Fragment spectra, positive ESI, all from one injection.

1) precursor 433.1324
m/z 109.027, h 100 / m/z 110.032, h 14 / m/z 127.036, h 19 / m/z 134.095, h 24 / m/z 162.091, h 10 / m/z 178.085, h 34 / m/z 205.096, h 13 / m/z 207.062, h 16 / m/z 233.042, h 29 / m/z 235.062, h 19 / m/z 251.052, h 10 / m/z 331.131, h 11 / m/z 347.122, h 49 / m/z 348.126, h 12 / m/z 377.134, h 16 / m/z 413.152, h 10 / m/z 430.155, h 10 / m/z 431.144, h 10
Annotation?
Not annotated. It comes off at 1.9 min.

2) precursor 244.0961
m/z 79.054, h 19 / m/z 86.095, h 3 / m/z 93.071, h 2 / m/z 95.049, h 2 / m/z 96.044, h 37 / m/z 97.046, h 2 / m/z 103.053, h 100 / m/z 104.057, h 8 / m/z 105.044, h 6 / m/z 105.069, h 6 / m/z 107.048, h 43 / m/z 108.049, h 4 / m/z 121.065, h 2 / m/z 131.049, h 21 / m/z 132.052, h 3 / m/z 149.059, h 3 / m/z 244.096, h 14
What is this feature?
The ion is C14H14NO3+. Confidence 0.94. It comes off at 2.7 min.
Peak formulas, by exact mass: 79.054 C6H7+ loss of C8H7NO3 | 96.044 C5H6NO+ loss of C9H8O2 | 103.053 C8H7+ loss of C6H7NO3 | 105.069 C8H9+ loss of C6H5NO3 | 107.048 C7H7O+ loss of C7H7NO2 | 131.049 C9H7O+ loss of C5H7NO2 | 244.096 precursor
Chance of each structure for C14H14NO3 [M]+: 2-(3-hydroxypyridin-1-ium-1-yl)-3-phenylpropanoate, O=C(O)C(Cc1ccccc1)[n+]1cccc(O)c1 (30%) | something else (70%)

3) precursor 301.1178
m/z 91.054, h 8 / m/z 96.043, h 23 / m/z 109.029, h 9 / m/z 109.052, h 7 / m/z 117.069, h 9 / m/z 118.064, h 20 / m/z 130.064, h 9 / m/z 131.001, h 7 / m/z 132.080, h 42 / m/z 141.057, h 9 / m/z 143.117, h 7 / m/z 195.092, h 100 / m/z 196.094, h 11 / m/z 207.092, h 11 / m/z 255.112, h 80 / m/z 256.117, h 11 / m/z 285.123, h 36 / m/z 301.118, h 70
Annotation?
C16H17N2O4+; most likely C16H16N2O4 as [M+H]+. No structure assigned. Confidence 0.79. It comes off at 2.5 min.
Peak formulas, by exact mass: 91.054 C7H7+ | 96.043 C5H6NO+ | 109.029 C6H5O2+ loss of C10H12N2O2 | 117.069 C9H9+ loss of C7H8N2O4 | 118.064 C8H8N+ loss of C8H9NO4 | 130.064 C9H8N+ loss of C7H9NO4 | 132.080 C9H10N+ loss of C7H7NO4 | 195.092 C13H11N2+ loss of C3H6O4 | 207.092 C14H11N2+ loss of C2H6O4 | 255.112 C15H15N2O2+ loss of CH2O2 | 301.118 precursor

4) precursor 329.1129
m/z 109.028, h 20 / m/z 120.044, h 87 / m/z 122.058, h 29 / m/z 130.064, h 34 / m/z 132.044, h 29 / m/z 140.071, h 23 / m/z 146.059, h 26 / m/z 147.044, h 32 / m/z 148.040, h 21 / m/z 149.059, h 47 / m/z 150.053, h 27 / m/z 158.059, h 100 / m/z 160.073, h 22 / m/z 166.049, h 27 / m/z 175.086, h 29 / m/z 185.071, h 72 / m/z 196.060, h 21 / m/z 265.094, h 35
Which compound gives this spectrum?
C17H17N2O5+; most likely C17H16N2O5 as [M+H]+. No structure assigned. Confidence 0.71. It comes off at 1.7 min.
Peak formulas, by exact mass: 109.028 C6H5O2+ | 120.044 C7H6NO+ | 122.058 C7H8NO+ | 130.064 C9H8N+ loss of C8H9NO5 | 132.044 C8H6NO+ loss of C9H11NO4 | 140.071 C7H10NO2+ loss of C10H7NO3 | 146.059 C9H8NO+ loss of C8H9NO4 | 147.044 C9H7O2+ loss of C8H10N2O3 | 148.040 C8H6NO2+ loss of C9H11NO3 | 149.059 C9H9O2+ loss of C8H8N2O3 | 150.053 C8H8NO2+ loss of C9H9NO3 | 158.059 C10H8NO+ loss of C7H9NO4 | 166.049 C8H8NO3+ loss of C9H9NO2 | 175.086 C10H11N2O+ loss of C7H6O4 | 185.071 C11H9N2O+ loss of C6H8O4 | 196.060 C9H10NO4+ loss of C8H7NO | 265.094 C16H13N2O2+ loss of CH2O2 + H2O

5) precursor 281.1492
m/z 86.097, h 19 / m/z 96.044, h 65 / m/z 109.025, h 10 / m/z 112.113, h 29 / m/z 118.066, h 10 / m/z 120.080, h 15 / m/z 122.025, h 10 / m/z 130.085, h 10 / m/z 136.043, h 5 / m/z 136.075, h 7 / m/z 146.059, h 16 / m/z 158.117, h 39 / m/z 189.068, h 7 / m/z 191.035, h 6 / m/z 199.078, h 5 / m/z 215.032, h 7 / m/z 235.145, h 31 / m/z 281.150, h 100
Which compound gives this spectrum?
C14H21N2O4+; most likely C14H20N2O4 as [M+H]+. No structure assigned. Confidence 0.94. It comes off at 2.8 min.
Peak formulas, by exact mass: 86.097 C5H12N+ loss of C9H9NO4 | 96.044 C5H6NO+ loss of C9H15NO3 | 112.113 C7H14N+ loss of C7H7NO4 | 120.080 C8H10N+ loss of C6H11NO4 | 130.085 C6H12NO2+ loss of C8H9NO2 | 136.075 C8H10NO+ loss of C6H11NO3 | 146.059 C9H8NO+ loss of C5H13NO3 | 158.117 C8H16NO2+ loss of C6H5NO2 | 235.145 C13H19N2O2+ loss of CH2O2 | 281.150 precursor
Chance of each structure for C14H20N2O4 [M+H]+: 4-methyl-2-(2-pyridin-3-yloxypropanoylamino)pentanoic acid, CC(C)CC(NC(=O)C(C)Oc1cccnc1)C(=O)O (42%) | 3-methyl-2-(2-pyridin-3-yloxypropanoylamino)pentanoic acid, CCC(C)C(NC(=O)C(C)Oc1cccnc1)C(=O)O (31%) | something else (27%)

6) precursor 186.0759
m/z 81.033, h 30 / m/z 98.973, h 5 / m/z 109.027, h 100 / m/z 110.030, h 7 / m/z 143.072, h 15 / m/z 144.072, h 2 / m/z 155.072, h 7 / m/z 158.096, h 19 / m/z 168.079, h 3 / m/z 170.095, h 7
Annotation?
C8H12NO4+; most likely C8H8O4 as [M+NH4]+. No structure assigned. Confidence 0.92. It comes off at 3.0 min.
Peak formulas, by exact mass: 81.033 C5H5O+ loss of C3H7NO3 | 109.027 C6H5O2+ loss of C2H7NO2
Chance of each structure for C8H8O4 [M+NH4]+: 5-Acetoxymethyl-2-furaldehyde, CC(=O)OCc1ccc(C=O)o1 (48%) | something else (52%)

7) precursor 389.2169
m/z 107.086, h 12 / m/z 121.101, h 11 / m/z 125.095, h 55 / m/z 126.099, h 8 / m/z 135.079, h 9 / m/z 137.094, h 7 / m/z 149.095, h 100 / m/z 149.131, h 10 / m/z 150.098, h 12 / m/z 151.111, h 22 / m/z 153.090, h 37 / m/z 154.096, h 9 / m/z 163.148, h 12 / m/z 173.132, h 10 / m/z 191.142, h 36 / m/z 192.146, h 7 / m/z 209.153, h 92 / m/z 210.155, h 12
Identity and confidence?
C19H33O8+; most likely C19H32O8 as [M+H]+. No structure assigned. Confidence 0.99. It comes off at 3.3 min.
Peak formulas, by exact mass: 107.086 C8H11+ | 121.101 C9H13+ | 125.095 C8H13O+ | 135.079 C9H11O+ | 137.094 C9H13O+ | 149.095 C10H13O+ | 149.131 C11H17+ | 151.111 C10H15O+ | 153.090 C9H13O2+ | 163.148 C12H19+ | 173.132 C13H17+ | 191.142 C13H19O+ loss of C6H14O7 | 209.153 C13H21O2+ loss of C6H12O6

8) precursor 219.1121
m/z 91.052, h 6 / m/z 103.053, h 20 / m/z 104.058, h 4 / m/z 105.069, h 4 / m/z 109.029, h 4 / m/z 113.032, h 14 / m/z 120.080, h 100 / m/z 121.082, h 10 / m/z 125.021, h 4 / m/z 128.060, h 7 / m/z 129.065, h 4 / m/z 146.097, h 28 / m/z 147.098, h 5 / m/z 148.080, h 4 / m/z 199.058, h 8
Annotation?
C12H15N2O2+; most likely C12H14N2O2 as [M+H]+. No structure assigned. Class: Carboxylic acids and derivatives. Confidence 0.98. It comes off at 2.9 min.
Peak formulas, by exact mass: 103.053 C8H7+ loss of C4H8N2O2 | 105.069 C8H9+ loss of C4H6N2O2 | 120.080 C8H10N+ loss of C4H5NO2 | 146.097 C10H12N+ loss of C2H3NO2
Chance of each structure for C12H14N2O2 [M+H]+: Cyclo(L-Phe-Ala), CC1NC(=O)C(Cc2ccccc2)NC1=O (45%) | something else (55%)

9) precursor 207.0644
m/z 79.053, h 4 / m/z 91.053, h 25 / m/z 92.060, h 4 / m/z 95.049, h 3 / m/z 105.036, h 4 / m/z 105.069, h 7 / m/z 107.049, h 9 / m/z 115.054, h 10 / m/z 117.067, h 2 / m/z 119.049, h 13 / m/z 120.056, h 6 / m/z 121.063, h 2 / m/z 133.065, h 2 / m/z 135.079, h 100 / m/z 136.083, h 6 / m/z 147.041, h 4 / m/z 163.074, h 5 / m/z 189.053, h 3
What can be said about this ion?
Level 3: related to the [M+H-H2O]+ ion of 1-acetyl-2,4-dimethoxybenzene, COc1ccc(C(C)=O)c(OC)c1, with +CO2 (+43.9898 Da). Ion formula C11H11O4+. The link is tentative. It comes off at 3.1 min.
Peak formulas, by exact mass: 79.053 C6H7+ loss of C5H4O4 | 91.053 C7H7+ loss of C4H4O4 | 95.049 C6H7O+ loss of C5H4O3 | 105.069 C8H9+ loss of C3H2O4 | 107.049 C7H7O+ loss of C4H4O3 | 115.054 C9H7+ loss of C2H4O4 | 119.049 C8H7O+ loss of C3H4O3 | 133.065 C9H9O+ loss of C2H2O3 | 135.079 C9H11O+ loss of C2O3 | 163.074 C10H11O2+ loss of CO2 | 189.053 C11H9O3+ loss of H2O

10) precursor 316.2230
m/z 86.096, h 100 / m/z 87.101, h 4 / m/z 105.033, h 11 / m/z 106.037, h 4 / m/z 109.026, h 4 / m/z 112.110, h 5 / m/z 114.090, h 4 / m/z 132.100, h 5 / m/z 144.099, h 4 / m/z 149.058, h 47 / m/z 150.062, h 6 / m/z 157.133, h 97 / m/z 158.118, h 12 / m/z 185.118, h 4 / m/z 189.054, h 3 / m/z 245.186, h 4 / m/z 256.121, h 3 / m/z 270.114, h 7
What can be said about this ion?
C15H30N3O4+; most likely C15H29N3O4 as [M+H]+. No structure assigned. Confidence 0.93. It comes off at 3.4 min.
Peak formulas, by exact mass: 86.096 C5H12N+ | 105.033 C7H5O+ | 112.110 C7H14N+ | 132.100 C6H14NO2+ loss of C9H16N2O2 | 149.058 C9H9O2+ loss of C6H21N3O2 | 157.133 C8H17N2O+ loss of C7H13NO3 | 245.186 C12H25N2O3+ loss of C3H5NO
Chance of each structure for C15H29N3O4 [M+H]+: Ala-Leu-Leu, CC(C)CC(NC(=O)C(CC(C)C)NC(=O)C(C)N)C(=O)O (12%) | Ala-Leu-Ile, CCC(C)C(NC(=O)C(CC(C)C)NC(=O)C(C)N)C(=O)O (5%) | Ala-Ile-Ile, CCC(C)C(NC(=O)C(NC(=O)C(C)N)C(C)CC)C(=O)O (4%) | Ala-Ile-Leu, CCC(C)C(NC(=O)C(C)N)C(=O)NC(CC(C)C)C(=O)O (4%) | something else (75%)

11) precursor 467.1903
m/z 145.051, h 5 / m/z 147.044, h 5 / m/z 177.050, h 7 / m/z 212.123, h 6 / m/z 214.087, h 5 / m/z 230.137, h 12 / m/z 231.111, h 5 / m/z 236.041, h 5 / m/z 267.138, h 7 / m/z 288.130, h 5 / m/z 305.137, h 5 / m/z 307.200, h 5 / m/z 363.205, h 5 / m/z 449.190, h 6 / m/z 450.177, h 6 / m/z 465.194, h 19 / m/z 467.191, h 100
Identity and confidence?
Unassigned. It comes off at 2.0 min.

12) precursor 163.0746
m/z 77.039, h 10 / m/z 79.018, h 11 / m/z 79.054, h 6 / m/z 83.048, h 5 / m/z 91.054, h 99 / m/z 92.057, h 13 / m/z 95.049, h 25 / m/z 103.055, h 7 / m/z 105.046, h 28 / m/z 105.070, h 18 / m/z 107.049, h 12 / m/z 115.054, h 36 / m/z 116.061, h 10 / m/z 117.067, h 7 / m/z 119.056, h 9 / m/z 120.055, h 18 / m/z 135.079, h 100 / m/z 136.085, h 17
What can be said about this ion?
The ion is C10H11O2+. Confidence 1.00. It comes off at 3.1 min.
Peak formulas, by exact mass: 77.039 C6H5+ loss of C4H6O2 | 79.018 C5H3O+ loss of C5H8O | 79.054 C6H7+ loss of C4H4O2 | 83.048 C5H7O+ loss of C5H4O | 91.054 C7H7+ loss of C3H4O2 | 95.049 C6H7O+ loss of C4H4O | 103.055 C8H7+ loss of C2H4O2 | 105.070 C8H9+ loss of C2H2O2 | 107.049 C7H7O+ loss of C3H4O | 115.054 C9H7+ loss of CH4O2 | 135.079 C9H11O+ loss of CO

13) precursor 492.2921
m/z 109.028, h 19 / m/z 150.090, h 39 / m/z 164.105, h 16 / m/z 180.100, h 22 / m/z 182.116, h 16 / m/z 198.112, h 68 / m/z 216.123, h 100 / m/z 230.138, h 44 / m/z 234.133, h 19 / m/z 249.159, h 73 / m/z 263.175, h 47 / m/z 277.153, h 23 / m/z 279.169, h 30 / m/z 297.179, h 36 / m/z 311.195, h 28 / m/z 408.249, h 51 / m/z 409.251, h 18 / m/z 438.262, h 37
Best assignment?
No confident match or formula. It comes off at 3.4 min.

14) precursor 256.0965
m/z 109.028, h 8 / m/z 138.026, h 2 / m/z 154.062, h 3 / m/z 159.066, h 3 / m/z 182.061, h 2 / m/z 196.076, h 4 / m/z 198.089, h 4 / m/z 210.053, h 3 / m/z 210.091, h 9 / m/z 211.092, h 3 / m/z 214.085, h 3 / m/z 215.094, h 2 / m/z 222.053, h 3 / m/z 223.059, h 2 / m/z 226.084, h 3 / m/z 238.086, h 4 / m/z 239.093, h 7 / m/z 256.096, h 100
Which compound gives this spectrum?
The ion is C15H14NO3+. Confidence 0.99. It comes off at 1.6 min.
Peak formulas, by exact mass: 109.028 C6H5O2+ loss of C9H9NO | 196.076 C13H10NO+ loss of C2H4O2 | 198.089 C13H12NO+ loss of C2H2O2 | 210.053 C13H8NO2+ loss of C2H6O | 210.091 C14H12NO+ loss of CH2O2 | 214.085 C13H12NO2+ loss of C2H2O | 222.053 C14H8NO2+ loss of CH6O | 226.084 C14H12NO2+ loss of CH2O | 238.086 C15H12NO2+ loss of H2O | 256.096 precursor

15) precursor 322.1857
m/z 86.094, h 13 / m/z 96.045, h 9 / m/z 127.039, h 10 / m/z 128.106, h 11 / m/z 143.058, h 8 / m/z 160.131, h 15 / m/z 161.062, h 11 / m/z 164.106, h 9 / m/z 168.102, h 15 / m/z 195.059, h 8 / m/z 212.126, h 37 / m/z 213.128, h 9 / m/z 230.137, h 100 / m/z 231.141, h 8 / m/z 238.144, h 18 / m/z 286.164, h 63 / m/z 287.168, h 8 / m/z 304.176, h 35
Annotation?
C14H28NO7+; most likely C14H27NO7 as [M+H]+. No structure assigned. Confidence 0.97. It comes off at 2.6 min.
Peak formulas, by exact mass: 96.045 C5H6NO+ | 127.039 C6H7O3+ loss of C8H21NO4 | 128.106 C7H14NO+ loss of C7H14O6 | 160.131 C8H18NO2+ loss of C6H10O5 | 164.106 C10H14NO+ loss of C4H14O6 | 168.102 C9H14NO2+ loss of C5H14O5 | 212.126 C11H18NO3+ loss of C3H10O4 | 230.137 C11H20NO4+ loss of C3H8O3 | 238.144 C13H20NO3+ loss of CH8O4 | 286.164 C14H24NO5+ loss of 2 H2O | 304.176 C14H26NO6+ loss of H2O
Chance of each structure for C14H27NO7 [M+H]+: CCOC(=O)C(CC(C)C)NCC(=O)C(O)C(O)C(O)CO (in silico) (10%) | something else (90%)

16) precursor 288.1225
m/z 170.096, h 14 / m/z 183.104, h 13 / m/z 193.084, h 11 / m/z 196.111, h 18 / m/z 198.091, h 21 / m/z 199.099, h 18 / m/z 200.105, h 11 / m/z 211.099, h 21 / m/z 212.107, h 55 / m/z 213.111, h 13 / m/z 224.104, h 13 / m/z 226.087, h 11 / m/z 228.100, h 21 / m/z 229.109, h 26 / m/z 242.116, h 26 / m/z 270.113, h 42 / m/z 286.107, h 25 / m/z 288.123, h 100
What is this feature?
C16H18NO4+; most likely C16H17NO4 as [M+H]+. No structure assigned. Confidence 0.93. It comes off at 3.0 min.
Peak formulas, by exact mass: 170.096 C12H12N+ loss of C4H6O4 | 193.084 C11H13O3+ loss of C5H5NO | 196.111 C14H14N+ loss of C2H4O4 | 198.091 C13H12NO+ loss of C3H6O3 | 200.105 C13H14NO+ loss of C3H4O3 | 212.107 C14H14NO+ loss of C2H4O3 | 224.104 C15H14NO+ loss of CH2O2 + H2O | 226.087 C14H12NO2+ loss of C2H6O2 | 228.100 C14H14NO2+ loss of C2H4O2 | 242.116 C15H16NO2+ loss of CH2O2 | 270.113 C16H16NO3+ loss of H2O | 288.123 precursor

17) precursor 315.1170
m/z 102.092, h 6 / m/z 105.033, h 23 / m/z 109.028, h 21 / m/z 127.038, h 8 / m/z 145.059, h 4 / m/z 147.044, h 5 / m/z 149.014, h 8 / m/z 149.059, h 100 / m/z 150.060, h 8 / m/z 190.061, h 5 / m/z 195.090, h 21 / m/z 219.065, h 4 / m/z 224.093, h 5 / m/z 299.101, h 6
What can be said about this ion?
No annotation. It comes off at 2.3 min.

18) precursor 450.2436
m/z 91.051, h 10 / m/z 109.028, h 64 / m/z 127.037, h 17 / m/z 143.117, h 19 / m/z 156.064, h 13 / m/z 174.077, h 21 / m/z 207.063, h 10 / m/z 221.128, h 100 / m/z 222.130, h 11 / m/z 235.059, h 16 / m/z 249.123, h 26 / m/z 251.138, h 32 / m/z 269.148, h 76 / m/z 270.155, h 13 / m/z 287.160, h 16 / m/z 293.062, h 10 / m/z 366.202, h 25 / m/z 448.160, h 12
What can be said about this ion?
Unknown. It comes off at 2.2 min.

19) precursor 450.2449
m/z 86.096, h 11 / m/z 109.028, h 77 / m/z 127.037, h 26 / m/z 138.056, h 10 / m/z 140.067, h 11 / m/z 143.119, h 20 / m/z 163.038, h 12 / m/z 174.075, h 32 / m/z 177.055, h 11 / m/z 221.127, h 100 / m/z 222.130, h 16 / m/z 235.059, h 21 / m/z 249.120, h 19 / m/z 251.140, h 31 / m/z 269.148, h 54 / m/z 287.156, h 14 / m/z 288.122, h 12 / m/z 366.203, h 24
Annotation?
No confident match or formula. It comes off at 2.2 min.

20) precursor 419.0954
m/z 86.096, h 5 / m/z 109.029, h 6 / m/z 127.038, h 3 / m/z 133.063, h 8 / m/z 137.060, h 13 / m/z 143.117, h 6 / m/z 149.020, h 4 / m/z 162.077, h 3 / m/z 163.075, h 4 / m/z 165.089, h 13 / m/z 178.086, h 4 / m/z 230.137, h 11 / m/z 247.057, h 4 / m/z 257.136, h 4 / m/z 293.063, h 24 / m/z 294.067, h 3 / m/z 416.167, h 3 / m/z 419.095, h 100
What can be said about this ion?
No annotation. It comes off at 3.0 min.

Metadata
Source given for the study: food metagenome
Instrument: maXis
Material: Vinegar
Extract: ethanol-water (9:1)
Setting: liquid
Method: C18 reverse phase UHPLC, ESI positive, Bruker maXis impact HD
Food category: food_source_plant
Title: GFOP - Food - Beverage - Data set 1
Keywords: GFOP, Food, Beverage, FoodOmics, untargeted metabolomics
